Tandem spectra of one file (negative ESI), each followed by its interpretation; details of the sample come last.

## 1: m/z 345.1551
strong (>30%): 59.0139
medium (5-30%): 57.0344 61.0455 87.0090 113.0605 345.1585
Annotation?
Ion formula C16H25O8-; adduct and structure open. (p = 0.97). tR 12.8 min. Collision energy 30.
Annotated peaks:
  345.1585 precursor
  113.0605 C6H9O2-
  87.0090 C3H3O3-
  59.0139 C2H3O2-
  57.0344 C3H5O-

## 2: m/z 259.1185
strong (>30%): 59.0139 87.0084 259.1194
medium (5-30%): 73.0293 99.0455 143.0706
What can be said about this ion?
Ion formula C12H19O6-; adduct and structure open. (p = 1.00). tR 12.9 min. Collision energy 30.
Annotated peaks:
  259.1194 precursor
  143.0706 C7H11O3-
  99.0455 C5H7O2-
  87.0084 C3H3O3-
  73.0293 C3H5O2-
  59.0139 C2H3O2-

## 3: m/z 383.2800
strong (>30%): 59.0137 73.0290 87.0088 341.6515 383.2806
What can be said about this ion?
Ion formula C22H39O5-; adduct and structure open. (p = 0.96). tR 12.9 min. Collision energy 30.
Annotated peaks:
  383.2806 precursor
  87.0088 C3H3O3-
  73.0290 C3H5O2-
  59.0137 C2H3O2-

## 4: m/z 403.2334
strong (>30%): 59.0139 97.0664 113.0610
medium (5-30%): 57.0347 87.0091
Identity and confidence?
Ion formula C20H35O8-; adduct and structure open. (p = 0.98). tR 12.8 min. Collision energy 30.
Annotated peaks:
  113.0610 C6H9O2-
  97.0664 C6H9O-
  87.0091 C3H3O3-
  59.0139 C2H3O2-
  57.0347 C3H5O-

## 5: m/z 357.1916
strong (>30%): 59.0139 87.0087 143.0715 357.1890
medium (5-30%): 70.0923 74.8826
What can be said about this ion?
Ion formula C18H29O7-; adduct and structure open. (p = 0.94). tR 12.9 min. Collision energy 30.
Annotated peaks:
  357.1890 precursor
  143.0715 C7H11O3-
  87.0087 C3H3O3-
  59.0139 C2H3O2-

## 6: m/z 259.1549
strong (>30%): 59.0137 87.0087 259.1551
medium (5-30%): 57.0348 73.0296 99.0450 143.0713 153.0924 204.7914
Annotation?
Ion formula C13H23O5-; adduct and structure open. (p = 0.99). tR 12.8 min. Collision energy 30.
Annotated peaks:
  259.1551 precursor
  153.0924 C9H13O2-
  143.0713 C7H11O3-
  99.0450 C5H7O2-
  87.0087 C3H3O3-
  73.0296 C3H5O2-
  59.0137 C2H3O2-
  57.0348 C3H5O-

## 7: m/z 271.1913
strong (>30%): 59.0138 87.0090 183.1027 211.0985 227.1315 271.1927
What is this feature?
Ion formula C15H27O4-; adduct and structure open. (p = 0.98). tR 12.9 min. Collision energy 30.
Annotated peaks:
  271.1927 precursor
  183.1027 C10H15O3- (C5H12O lost)
  87.0090 C3H3O3-
  59.0138 C2H3O2-

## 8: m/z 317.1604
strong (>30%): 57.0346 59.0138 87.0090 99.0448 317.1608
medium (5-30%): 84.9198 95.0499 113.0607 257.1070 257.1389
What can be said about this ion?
Ion formula C15H25O7-; adduct and structure open. (p = 0.92). tR 12.9 min. Collision energy 30.
Annotated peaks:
  317.1608 precursor
  257.1389 C13H21O5- (C2H4O2 lost)
  113.0607 C6H9O2-
  99.0448 C5H7O2-
  95.0499 C6H7O-
  87.0090 C3H3O3-
  59.0138 C2H3O2-
  57.0346 C3H5O-

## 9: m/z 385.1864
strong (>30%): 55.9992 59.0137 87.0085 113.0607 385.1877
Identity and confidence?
Ion formula C19H29O8-; adduct and structure open. (p = 0.95). tR 12.9 min. Collision energy 30.
Annotated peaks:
  385.1877 precursor
  113.0607 C6H9O2-
  87.0085 C3H3O3-
  59.0137 C2H3O2-

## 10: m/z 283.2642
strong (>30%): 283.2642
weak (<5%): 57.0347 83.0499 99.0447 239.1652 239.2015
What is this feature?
Ion formula C18H35O2-; adduct and structure open. Class: Fatty Acyls. Possibly formed in the source. (p = 1.00). tR 12.8 min. Collision energy 30.
Annotated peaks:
  283.2642 precursor
  239.2015 C15H27O2- (C3H8 lost)
  99.0447 C5H7O2-
  83.0499 C5H7O-
  57.0347 C3H5O-

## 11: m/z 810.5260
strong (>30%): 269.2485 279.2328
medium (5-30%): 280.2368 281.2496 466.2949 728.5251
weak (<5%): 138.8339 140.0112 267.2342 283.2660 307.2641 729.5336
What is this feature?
Unknown. tR 12.9 min. Collision energy 30.

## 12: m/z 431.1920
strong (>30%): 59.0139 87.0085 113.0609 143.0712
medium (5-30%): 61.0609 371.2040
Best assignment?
Ion formula C20H31O10-; adduct and structure open. (p = 0.95). tR 12.9 min. Collision energy 30.
Annotated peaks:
  143.0712 C7H11O3-
  113.0609 C6H9O2-
  87.0085 C3H3O3-
  59.0139 C2H3O2-

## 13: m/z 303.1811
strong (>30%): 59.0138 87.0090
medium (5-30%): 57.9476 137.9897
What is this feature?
Ion formula C15H27O6-; adduct and structure open. (p = 0.93). tR 12.9 min. Collision energy 30.
Annotated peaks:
  87.0090 C3H3O3-
  59.0138 C2H3O2-

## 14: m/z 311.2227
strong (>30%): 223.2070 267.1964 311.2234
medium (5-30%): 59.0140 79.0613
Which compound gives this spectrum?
Ion formula C18H31O4-; adduct and structure open. (p = 0.97). tR 12.9 min. Collision energy 30.
Annotated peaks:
  311.2234 precursor
  267.1964 C16H27O3- (C2H4O lost)
  223.2070 C15H27O- (C3H4O3 lost)
  59.0140 C2H3O2-

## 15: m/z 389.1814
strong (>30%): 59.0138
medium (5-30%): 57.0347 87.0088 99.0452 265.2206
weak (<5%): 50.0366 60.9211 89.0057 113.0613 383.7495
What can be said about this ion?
Ion formula C18H29O9-; adduct and structure open. (p = 0.99). tR 12.8 min. Collision energy 30.
Annotated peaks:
  113.0613 C6H9O2-
  99.0452 C5H7O2-
  87.0088 C3H3O3-
  59.0138 C2H3O2-
  57.0347 C3H5O-

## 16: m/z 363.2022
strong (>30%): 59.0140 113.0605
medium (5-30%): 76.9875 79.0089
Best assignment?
Ion formula C17H31O8-; adduct and structure open. (p = 0.93). tR 12.8 min. Collision energy 30.
Annotated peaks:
  113.0605 C6H9O2-
  76.9875 CHO4-
  59.0140 C2H3O2-

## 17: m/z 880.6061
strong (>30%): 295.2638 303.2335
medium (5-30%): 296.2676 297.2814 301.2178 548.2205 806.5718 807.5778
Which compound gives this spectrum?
PC 19:1_20:4, C47H84NO8P, [M+CH3COO]-; phosphatidylcholine by its class-specific fragments. Chain lengths come from the fragments; sn-positions and double-bond positions are open. tR 12.9 min. Collision energy 30.
Annotated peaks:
  806.5718 C46H81NO8P- (C3H6O2 lost)
  303.2335 C20H31O2-
  301.2178 C20H29O2-
  295.2638 C19H35O2-

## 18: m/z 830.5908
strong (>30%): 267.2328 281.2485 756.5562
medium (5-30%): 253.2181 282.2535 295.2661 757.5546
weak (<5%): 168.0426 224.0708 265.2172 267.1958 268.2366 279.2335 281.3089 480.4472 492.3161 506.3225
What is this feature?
PC 17:1_18:1, C43H82NO8P, [M+CH3COO]-; phosphatidylcholine by its class-specific fragments. Double-bond positions are not determined. tR 12.9 min. Collision energy 30.
Annotated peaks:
  756.5562 C42H79NO8P- (C3H6O2 lost)
  281.2485 C18H33O2-
  279.2335 C18H31O2-
  267.2328 C17H31O2-
  253.2181 C16H29O2-

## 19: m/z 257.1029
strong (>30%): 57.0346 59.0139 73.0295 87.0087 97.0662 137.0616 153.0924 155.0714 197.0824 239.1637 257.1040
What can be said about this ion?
Ion formula C12H17O6-; adduct and structure open. (p = 0.99). tR 12.8 min. Collision energy 30.
Annotated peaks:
  257.1040 precursor
  197.0824 C10H13O4- (C2H4O2 lost)
  155.0714 C8H11O3-
  153.0924 C9H13O2-
  137.0616 C8H9O2-
  97.0662 C6H9O-
  87.0087 C3H3O3-
  73.0295 C3H5O2-
  59.0139 C2H3O2-
  57.0346 C3H5O-

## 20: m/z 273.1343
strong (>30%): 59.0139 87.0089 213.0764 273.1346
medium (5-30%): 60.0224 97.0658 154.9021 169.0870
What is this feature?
Ion formula C13H21O6-; adduct and structure open. (p = 1.00). tR 12.8 min. Collision energy 30.
Annotated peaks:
  273.1346 precursor
  213.0764 C10H13O5- (C3H8O lost)
  169.0870 C9H13O3-
  97.0658 C6H9O-
  87.0089 C3H3O3-
  59.0139 C2H3O2-

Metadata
Instrument: Thermo Orbitrap ID-X Tribrid
Run type: pooled QC
Method: negative mode lipidomics, C18
This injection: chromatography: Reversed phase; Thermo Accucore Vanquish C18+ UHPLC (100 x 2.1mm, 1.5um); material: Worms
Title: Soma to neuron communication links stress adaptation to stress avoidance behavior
